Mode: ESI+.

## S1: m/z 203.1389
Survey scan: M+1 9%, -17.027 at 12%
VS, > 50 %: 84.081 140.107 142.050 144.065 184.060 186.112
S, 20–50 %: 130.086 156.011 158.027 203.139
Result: Ion formula C9H19N2O3+; adduct and structure open. Class: Carboxylic acids and derivatives. Estimated probability 1.00. It comes off at 538 s. Collision energy 30.
Annotated peaks: 84.081: C5H10N+ | 130.086: C6H12NO2+ | 140.107: C8H14NO+ | 144.065: C6H10NO3+ | 186.112: C9H16NO3+ | 203.139: C9H19N2O3+ precursor

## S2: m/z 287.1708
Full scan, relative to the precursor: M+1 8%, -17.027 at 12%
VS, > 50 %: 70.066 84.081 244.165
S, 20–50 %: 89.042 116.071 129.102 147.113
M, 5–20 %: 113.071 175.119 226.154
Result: Ion C12H23N4O4+, likely [M+H]+ of C12H22N4O4; structure open. Class: Carboxylic acids and derivatives. Estimated probability 0.99. It comes off at 551 s. Collision energy 30.
Annotated peaks: 70.066: C4H8N+ | 84.081: C5H10N+ | 113.071: C5H9N2O+ | 116.071: C5H10NO2+ | 129.102: C6H13N2O+ | 147.113: C6H15N2O2+ | 175.119: C6H15N4O2+ | 226.154: C11H20N3O2+ | 244.165: C11H22N3O3+
Ranked candidates for C12H22N4O4 [M+H]+: 0.16 NCCCCC(NC(=O)C1CCCN1C(N)=O)C(=O)O (in silico) | 0.84 not listed

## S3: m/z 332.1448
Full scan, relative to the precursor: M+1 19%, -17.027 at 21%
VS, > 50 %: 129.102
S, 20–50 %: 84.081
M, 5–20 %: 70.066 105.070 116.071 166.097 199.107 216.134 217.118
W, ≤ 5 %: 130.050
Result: Ion C13H22N3O7+, likely [M+H]+ of C13H21N3O7; structure open. Estimated probability 0.97. It comes off at 538 s. Collision energy 30.
Annotated peaks: 70.066: C4H8N+ | 84.081: C5H10N+ | 105.070: C8H9+ | 116.071: C5H10NO2+ | 129.102: C6H13N2O+ | 130.050: C5H8NO3+ | 166.097: C8H12N3O+ | 199.107: C9H15N2O3+ | 216.134: C9H18N3O3+ | 217.118: C9H17N2O4+

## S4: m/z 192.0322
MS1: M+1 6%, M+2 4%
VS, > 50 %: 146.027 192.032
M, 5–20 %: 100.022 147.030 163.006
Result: Ion C6H10NO4S+, likely [M+H]+ of C6H9NO4S; structure open. Class: Carboxylic acids and derivatives. Estimated probability 0.99. It comes off at 534 s. Collision energy 30.
Annotated peaks: 100.022: C4H6NS+ | 146.027: C5H8NO2S+ | 163.006: C5H7O4S+ | 192.032: C6H10NO4S+ precursor
Ranked candidates for C6H9NO4S [M+H]+: 0.24 thiomorpholine-2,5-dicarboxylic acid, O=C(O)C1CSC(C(=O)O)CN1 | 0.23 2-methyl-1,3-thiazolidine-2,4-dicarboxylic acid, CC1(C(=O)O)NC(C(=O)O)CS1 | 0.06 thiomorpholine-3,5-dicarboxylic acid, O=C(O)C1CSCC(C(=O)O)N1 | 0.04 2-(carboxymethyl)-1,3-thiazolidine-4-carboxylic acid, O=C(O)CC1NC(C(=O)O)CS1 | 0.43 not listed

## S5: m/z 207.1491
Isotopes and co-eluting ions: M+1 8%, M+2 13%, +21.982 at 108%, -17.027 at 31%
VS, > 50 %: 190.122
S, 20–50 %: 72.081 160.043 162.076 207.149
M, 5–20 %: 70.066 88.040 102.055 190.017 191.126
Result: Ion C12H19N2O+, likely [M+H]+ of C12H18N2O; structure open. Estimated probability 0.97. It comes off at 558 s. Collision energy 30.
Annotated peaks: 70.066: C4H8N+ | 72.081: C4H10N+ | 190.122: C12H16NO+ | 207.149: C12H19N2O+ precursor
Ranked candidates for C12H18N2O [M+H]+: 0.16 N-(4-aminobutyl)-2-phenylacetamide, NCCCCNC(=O)Cc1ccccc1 (in silico) | 0.84 not listed

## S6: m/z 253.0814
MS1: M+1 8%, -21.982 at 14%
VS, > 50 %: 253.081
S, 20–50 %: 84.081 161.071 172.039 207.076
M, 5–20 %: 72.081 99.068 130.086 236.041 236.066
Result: Formula C11H12N2O5 ([M+H]+), rings plus double bonds: 7. No structure assigned. It comes off at 559 s. Collision energy 30.
Annotated peaks: 84.081: C5H10N+ | 161.071: C9H9N2O+ | 172.039: C10H6NO2+ | 207.076: C10H11N2O3+ | 253.081: C11H13N2O5+ precursor

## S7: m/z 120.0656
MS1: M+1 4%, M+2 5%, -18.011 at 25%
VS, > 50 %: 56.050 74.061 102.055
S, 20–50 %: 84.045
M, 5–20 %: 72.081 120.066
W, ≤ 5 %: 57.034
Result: Ion formula C4H10NO3+; adduct and structure open. Class: Carboxylic acids and derivatives. Estimated probability 1.00. It comes off at 533 s. Collision energy 30.
Annotated peaks: 56.050: C3H6N+ | 57.034: C3H5O+ | 74.061: C3H8NO+ | 84.045: C4H6NO+ | 102.055: C4H8NO2+ | 120.066: C4H10NO3+ precursor

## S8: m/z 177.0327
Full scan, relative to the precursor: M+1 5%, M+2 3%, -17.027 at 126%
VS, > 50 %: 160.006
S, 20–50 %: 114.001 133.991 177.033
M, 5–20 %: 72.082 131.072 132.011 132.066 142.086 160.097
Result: Ion formula C5H9N2O3S+; adduct and structure open. Estimated probability 0.97. It comes off at 546 s. Collision energy 30.
Annotated peaks: 114.001: C4H4NOS+ | 132.011: C4H6NO2S+ | 133.991: C3H4NO3S+ | 160.006: C5H6NO3S+ | 177.033: C5H9N2O3S+ precursor

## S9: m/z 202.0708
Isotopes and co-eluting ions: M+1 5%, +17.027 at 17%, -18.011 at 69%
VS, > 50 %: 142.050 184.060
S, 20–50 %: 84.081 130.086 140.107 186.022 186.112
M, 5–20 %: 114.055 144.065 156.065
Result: Ion formula C8H12NO5+; adduct and structure open. Estimated probability 0.99. It comes off at 535 s. Collision energy 30.
Annotated peaks: 84.081: C5H10N+ | 114.055: C5H8NO2+ | 130.086: C6H12NO2+ | 142.050: C6H8NO3+ | 144.065: C6H10NO3+ | 156.065: C7H10NO3+ | 184.060: C8H10NO4+
Ranked candidates for C8H11NO5 [M+H]+: 0.20 1-(2-carboxyethyl)-5-oxopyrrolidine-2-carboxylic acid, O=C(O)CCN1C(=O)CCC1C(=O)O | 0.80 not listed

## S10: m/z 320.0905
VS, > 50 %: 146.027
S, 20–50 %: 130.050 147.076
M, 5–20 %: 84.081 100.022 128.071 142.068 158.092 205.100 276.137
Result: Ion C11H18N3O6S+, likely [M+H]+ of C11H17N3O6S; structure open. Class: Carboxylic acids and derivatives. Estimated probability 0.95. It comes off at 535 s. Collision energy 30.
Annotated peaks: 84.081: C5H10N+ | 100.022: C4H6NS+ | 128.071: C6H10NO2+ | 130.050: C5H8NO3+ | 142.068: C7H12NS+ | 146.027: C5H8NO2S+ | 147.076: C5H11N2O3+ | 158.092: C6H12N3O2+ | 205.100: C8H17N2O2S+

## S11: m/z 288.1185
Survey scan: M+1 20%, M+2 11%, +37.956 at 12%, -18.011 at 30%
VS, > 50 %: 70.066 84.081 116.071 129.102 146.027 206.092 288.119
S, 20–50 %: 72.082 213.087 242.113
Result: Ion C11H18N3O6+, likely [M+H]+ of C11H17N3O6; structure open. Estimated probability 0.91. It comes off at 537 s. Collision energy 30.
Annotated peaks: 70.066: C4H8N+ | 72.082: C4H10N+ | 84.081: C5H10N+ | 116.071: C5H10NO2+ | 129.102: C6H13N2O+ | 206.092: C10H12N3O2+ | 213.087: C9H13N2O4+ | 242.113: C10H16N3O4+ | 288.119: C11H18N3O6+ precursor

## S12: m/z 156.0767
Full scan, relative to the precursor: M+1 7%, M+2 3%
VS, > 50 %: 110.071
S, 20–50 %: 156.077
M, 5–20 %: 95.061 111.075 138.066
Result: Ion formula C6H10N3O2+; adduct and structure open. Estimated probability 1.00. It comes off at 535 s. Collision energy 30.
Annotated peaks: 95.061: C5H7N2+ | 110.071: C5H8N3+ | 138.066: C6H8N3O+ | 156.077: C6H10N3O2+ precursor

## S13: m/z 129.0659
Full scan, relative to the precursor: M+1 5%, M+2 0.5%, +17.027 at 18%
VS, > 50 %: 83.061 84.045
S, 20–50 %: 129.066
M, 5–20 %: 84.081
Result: Ion formula C5H9N2O2+; adduct and structure open. Class: Carboxylic acids and derivatives. Estimated probability 1.00. It comes off at 552 s. Collision energy 30.
Annotated peaks: 83.061: C4H7N2+ | 84.045: C4H6NO+ | 129.066: C5H9N2O2+ precursor
Ranked candidates: 0.30 Glutamine, NC(=O)CCC(N)C(=O)O as [M+H-H2O]+ | 0.17 2-Amino-4-cyanobutanoic acid, N#CCCC(N)C(=O)O as [M+H]+ | 0.06 5-amino-3,4-dihydro-2H-pyrrole-2-carboxylic acid, NC1=NC(C(=O)O)CC1 as [M+H]+ | 0.47 not listed

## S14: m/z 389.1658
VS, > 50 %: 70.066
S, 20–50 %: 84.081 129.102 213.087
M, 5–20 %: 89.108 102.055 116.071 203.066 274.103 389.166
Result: Ion C15H25N4O8+, likely [M+H]+ of C15H24N4O8; structure open. Estimated probability 0.96. It comes off at 537 s. Collision energy 30.
Annotated peaks: 70.066: C4H8N+ | 84.081: C5H10N+ | 89.108: C4H13N2+ | 102.055: C4H8NO2+ | 116.071: C5H10NO2+ | 129.102: C6H13N2O+ | 203.066: C7H11N2O5+ | 213.087: C9H13N2O4+ | 274.103: C10H16N3O6+ | 389.166: C15H25N4O8+ precursor
Ranked candidates for C15H24N4O8 [M+H]+: 0.12 CC(NC(=O)C(CO)NC(=O)C(CC(=O)O)NC(=O)C1CCCN1)C(=O)O (in silico) | 0.88 not listed

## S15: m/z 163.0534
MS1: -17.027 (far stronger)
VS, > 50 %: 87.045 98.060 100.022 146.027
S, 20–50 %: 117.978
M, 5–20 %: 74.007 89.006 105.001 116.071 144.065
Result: Ion formula C5H11N2O2S+; adduct and structure open. Class: Carboxylic acids and derivatives. Estimated probability 0.99. It comes off at 534 s. Collision energy 30.
Annotated peaks: 74.007: C2H4NS+ | 87.045: C4H7O2+ | 89.006: C3H5OS+ | 98.060: C5H8NO+ | 100.022: C4H6NS+ | 105.001: C3H5O2S+ | 116.071: C5H10NO2+ | 146.027: C5H8NO2S+
Ranked candidates for C5H10N2O2S [M+H]+: 0.10 2-amino-3-(2-iminoethylsulfanyl)propanoic acid, N=CCSCC(N)C(=O)O | 0.90 not listed

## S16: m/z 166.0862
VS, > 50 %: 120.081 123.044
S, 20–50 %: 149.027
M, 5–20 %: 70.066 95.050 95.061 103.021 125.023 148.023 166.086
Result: Ion formula C9H12NO2+; adduct and structure open. Possibly formed in the source. Estimated probability 1.00. It comes off at 548 s. Collision energy 30.
Annotated peaks: 70.066: C4H8N+ | 95.050: C6H7O+ | 120.081: C8H10N+ | 123.044: C7H7O2+ | 166.086: C9H12NO2+ precursor

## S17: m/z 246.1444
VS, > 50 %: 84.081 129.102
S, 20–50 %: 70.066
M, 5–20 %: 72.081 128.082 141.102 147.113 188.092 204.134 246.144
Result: Ion C10H20N3O4+, likely [M+H]+ of C10H19N3O4; structure open. Class: Carboxylic acids and derivatives. Estimated probability 0.99. It comes off at 554 s. Collision energy 30.
Annotated peaks: 70.066: C4H8N+ | 72.081: C4H10N+ | 84.081: C5H10N+ | 128.082: C5H10N3O+ | 129.102: C6H13N2O+ | 141.102: C7H13N2O+ | 147.113: C6H15N2O2+ | 188.092: C8H14NO4+ | 204.134: C8H18N3O3+ | 246.144: C10H20N3O4+ precursor

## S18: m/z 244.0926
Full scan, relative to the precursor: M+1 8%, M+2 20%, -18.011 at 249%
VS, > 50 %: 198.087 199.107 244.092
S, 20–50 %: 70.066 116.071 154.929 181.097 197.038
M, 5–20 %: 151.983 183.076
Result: Ion formula C9H14N3O5+; adduct and structure open. Estimated probability 0.96. It comes off at 535 s. Collision energy 30.
Annotated peaks: 70.066: C4H8N+ | 116.071: C5H10NO2+ | 183.076: C8H11N2O3+ | 198.087: C8H12N3O3+ | 244.092: C9H14N3O5+ precursor

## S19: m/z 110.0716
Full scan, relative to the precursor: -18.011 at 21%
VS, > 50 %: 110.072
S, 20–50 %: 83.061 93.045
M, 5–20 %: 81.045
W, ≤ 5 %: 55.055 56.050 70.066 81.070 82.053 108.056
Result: Ion formula C5H8N3+; adduct and structure open. Possibly formed in the source. Estimated probability 1.00. It comes off at 537 s. Collision energy 30.
Annotated peaks: 55.055: C4H7+ | 56.050: C3H6N+ | 70.066: C4H8N+ | 81.045: C4H5N2+ | 83.061: C4H7N2+ | 93.045: C5H5N2+ | 110.072: C5H8N3+ precursor

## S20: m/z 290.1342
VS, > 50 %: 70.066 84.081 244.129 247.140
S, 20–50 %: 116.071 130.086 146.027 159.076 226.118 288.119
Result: Ion C11H20N3O6+, likely [M+H]+ of C11H19N3O6; structure open. Estimated probability 0.92. It comes off at 548 s. Collision energy 30.
Annotated peaks: 70.066: C4H8N+ | 84.081: C5H10N+ | 116.071: C5H10NO2+ | 130.086: C6H12NO2+ | 159.076: C6H11N2O3+ | 226.118: C10H16N3O3+ | 244.129: C10H18N3O4+

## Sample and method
Source: Mus musculus gut microbiota
MS platform: Thermo Q Exactive Orbitrap
Method: HILIC positive mode
Material: culture medium of fecal microbiota
Treatment: 13C-cellulose
Dose: 4 g/L
Time: 24 h
Sample metadata: chromatography: HILIC; SeQuant ZIC-HILIC (150 x 2.1mm, 5um)
Study: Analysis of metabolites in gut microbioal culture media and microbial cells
